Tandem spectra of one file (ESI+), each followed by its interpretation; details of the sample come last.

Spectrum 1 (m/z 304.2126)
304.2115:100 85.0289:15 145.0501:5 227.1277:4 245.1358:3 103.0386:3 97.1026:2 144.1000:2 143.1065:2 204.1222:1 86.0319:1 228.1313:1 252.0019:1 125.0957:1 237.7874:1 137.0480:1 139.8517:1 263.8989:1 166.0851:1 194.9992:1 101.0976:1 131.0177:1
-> The ion is C15H30NO5+. Estimated probability 0.97. Retention 4.1 min.
Peak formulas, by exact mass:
- 304.2115: C15H30NO5+ (precursor)
- 227.1277: C12H19O4+ (C3H11NO lost)
- 145.0501: C6H9O4+ (C9H21NO lost)
- 143.1065: C8H15O2+ (C7H15NO3 lost)
- 103.0386: C4H7O3+
- 101.0976: C6H13O+
- 97.1026: C7H13+
- 85.0289: C4H5O2+

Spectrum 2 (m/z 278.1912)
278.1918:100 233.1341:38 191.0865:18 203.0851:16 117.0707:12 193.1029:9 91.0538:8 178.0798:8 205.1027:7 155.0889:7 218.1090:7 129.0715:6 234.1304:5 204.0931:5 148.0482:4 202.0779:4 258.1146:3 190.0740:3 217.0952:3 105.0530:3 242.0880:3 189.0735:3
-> The ion is C20H24N+. Estimated probability 1.00. Retention 5.7 min.
Peak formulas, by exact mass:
- 278.1918: C20H24N+ (precursor)
- 234.1304: C17H16N+ (C3H8 lost)
- 233.1341: C18H17+ (C2H7N lost)
- 218.1090: C17H14+•
- 205.1027: C16H13+ (C4H11N lost)
- 193.1029: C15H13+ (C5H11N lost)
- 191.0865: C15H11+ (C5H13N lost)
- 178.0798: C14H10+•
- 129.0715: C10H9+ (C10H15N lost)
- 117.0707: C9H9+ (C11H15N lost)
- 91.0538: C7H7+ (C13H17N lost)

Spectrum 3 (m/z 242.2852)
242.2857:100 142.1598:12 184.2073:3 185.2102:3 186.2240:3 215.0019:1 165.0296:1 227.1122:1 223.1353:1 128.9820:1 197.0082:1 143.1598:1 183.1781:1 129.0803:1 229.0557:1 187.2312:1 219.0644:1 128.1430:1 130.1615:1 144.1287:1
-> The ion is C16H36N+. Class: Organonitrogen compounds. Estimated probability 1.00. Retention 5.9 min.
Peak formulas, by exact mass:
- 242.2857: C16H36N+ (precursor)
- 184.2073: C12H26N+ (C4H10 lost)
- 142.1598: C9H20N+ (C7H16 lost)

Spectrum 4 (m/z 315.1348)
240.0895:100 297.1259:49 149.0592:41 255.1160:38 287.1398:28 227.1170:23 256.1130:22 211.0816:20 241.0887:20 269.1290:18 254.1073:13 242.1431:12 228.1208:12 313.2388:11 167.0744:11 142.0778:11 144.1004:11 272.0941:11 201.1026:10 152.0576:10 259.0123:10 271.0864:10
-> C17H19N2O4+; most likely C17H18N2O4 as [M+H]+. No structure assigned. Estimated probability 0.93. Retention 5.7 min.
Chance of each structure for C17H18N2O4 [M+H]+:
- DMCM, CCc1c(C(=O)OC)ncc2[nH]c3cc(OC)c(OC)cc3c12, p=0.30
- C=CC1=C(C)C(=Cc2[nH]c(C=O)c(CCC(=O)O)c2C)NC1=O, p=0.10
- CC(=O)OC1CCn2c3c(c(C)c21)C(=O)C(N1CC1)=C(C)C3=O, p=0.07
- C=CC1=C(C)C(=O)NC1=Cc1[nH]c(C=O)c(CCC(=O)O)c1C, p=0.04
- CC(=O)OC1CCc2c3c(n(C)c21)C(=O)C(N1CC1)=C(C)C3=O, p=0.04
- something else, p=0.45
Peak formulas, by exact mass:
- 297.1259: C17H17N2O3+ (H2O lost)
- 287.1398: C16H19N2O3+ (CO lost)
- 272.0941: C15H14NO4+ (C2H5N lost)
- 269.1290: C16H17N2O2+ (CH2O2 lost)
- 254.1073: C15H14N2O2+•
- 242.1431: C15H18N2O+•
- 241.0887: C15H13O3+ (C2H6N2O lost)
- 240.0895: C14H12N2O2+•
- 201.1026: C12H13N2O+ (C5H6O3 lost)
- 167.0744: C12H9N+•
- 142.0778: C11H10+•

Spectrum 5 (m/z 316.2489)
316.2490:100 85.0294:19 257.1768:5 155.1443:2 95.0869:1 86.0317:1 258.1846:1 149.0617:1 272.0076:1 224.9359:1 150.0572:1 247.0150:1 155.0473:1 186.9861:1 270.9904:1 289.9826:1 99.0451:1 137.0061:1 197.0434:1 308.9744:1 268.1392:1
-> The ion is C17H34NO4+. Estimated probability 1.00. Retention 6.1 min.
Peak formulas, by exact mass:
- 316.2490: C17H34NO4+ (precursor)
- 257.1768: C14H25O4+ (C3H9N lost)
- 155.1443: C10H19O+ (C7H15NO3 lost)
- 149.0617: C9H9O2+ (C8H25NO2 lost)
- 95.0869: C7H11+
- 85.0294: C4H5O2+

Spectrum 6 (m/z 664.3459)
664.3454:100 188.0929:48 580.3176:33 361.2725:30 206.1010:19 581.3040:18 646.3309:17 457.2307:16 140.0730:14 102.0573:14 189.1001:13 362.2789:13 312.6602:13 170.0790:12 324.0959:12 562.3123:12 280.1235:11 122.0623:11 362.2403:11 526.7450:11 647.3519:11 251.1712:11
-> Ion C38H43FN7O3+; neutral C38H42FN7O3, RDBE 21; structure open. Retention 7.8 min.
Peak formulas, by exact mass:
- 664.3454: C38H43FN7O3+ (precursor)
- 646.3309: C38H41FN7O2+ (H2O lost)
- 580.3176: C34H40N6O3+•
- 362.2789: C19H34N6O+•
- 324.0959: C21H11FN3+
- 189.1001: C6H13N4O3+
- 188.0929: C9H10N5+
- 140.0730: C4H11FNO3+
- 122.0623: C4H9FNO2+

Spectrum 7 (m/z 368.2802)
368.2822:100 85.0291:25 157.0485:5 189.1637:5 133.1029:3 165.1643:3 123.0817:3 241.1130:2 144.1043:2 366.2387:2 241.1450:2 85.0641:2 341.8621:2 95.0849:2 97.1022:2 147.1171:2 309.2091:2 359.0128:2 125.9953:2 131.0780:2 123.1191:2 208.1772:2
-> The ion is C21H38NO4+. Estimated probability 0.99. Retention 6.9 min.
Peak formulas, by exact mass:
- 368.2822: C21H38NO4+ (precursor)
- 309.2091: C18H29O4+ (C3H9N lost)
- 241.1450: C13H21O4+ (C8H17N lost)
- 189.1637: C14H21+ (C7H17NO4 lost)
- 165.1643: C12H21+
- 147.1171: C11H15+
- 133.1029: C10H13+
- 123.0817: C8H11O+
- 97.1022: C7H13+
- 85.0291: C4H5O2+

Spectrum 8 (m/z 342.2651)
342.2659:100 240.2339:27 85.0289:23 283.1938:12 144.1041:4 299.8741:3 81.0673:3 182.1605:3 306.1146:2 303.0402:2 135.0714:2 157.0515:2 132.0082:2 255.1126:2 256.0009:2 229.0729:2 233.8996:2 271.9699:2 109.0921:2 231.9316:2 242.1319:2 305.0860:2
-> CAR 12:1, C19H35NO4, [M+H]+; acylcarnitine by its class-specific fragments. Double-bond position and branching are not determined. Retention 6.5 min.
Peak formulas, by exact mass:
- 342.2659: C19H36NO4+ (precursor)
- 283.1938: C16H27O4+ (C3H9N lost)
- 240.2339: C15H30NO+ (C4H6O3 lost)
- 157.0515: C7H9O4+ (C12H27N lost)
- 85.0289: C4H5O2+

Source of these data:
Source: Mus musculus
Mass spectrometer: maXis
Sample: material: placenta; treatment: saline control
Dataset: CalTech murine model autism study
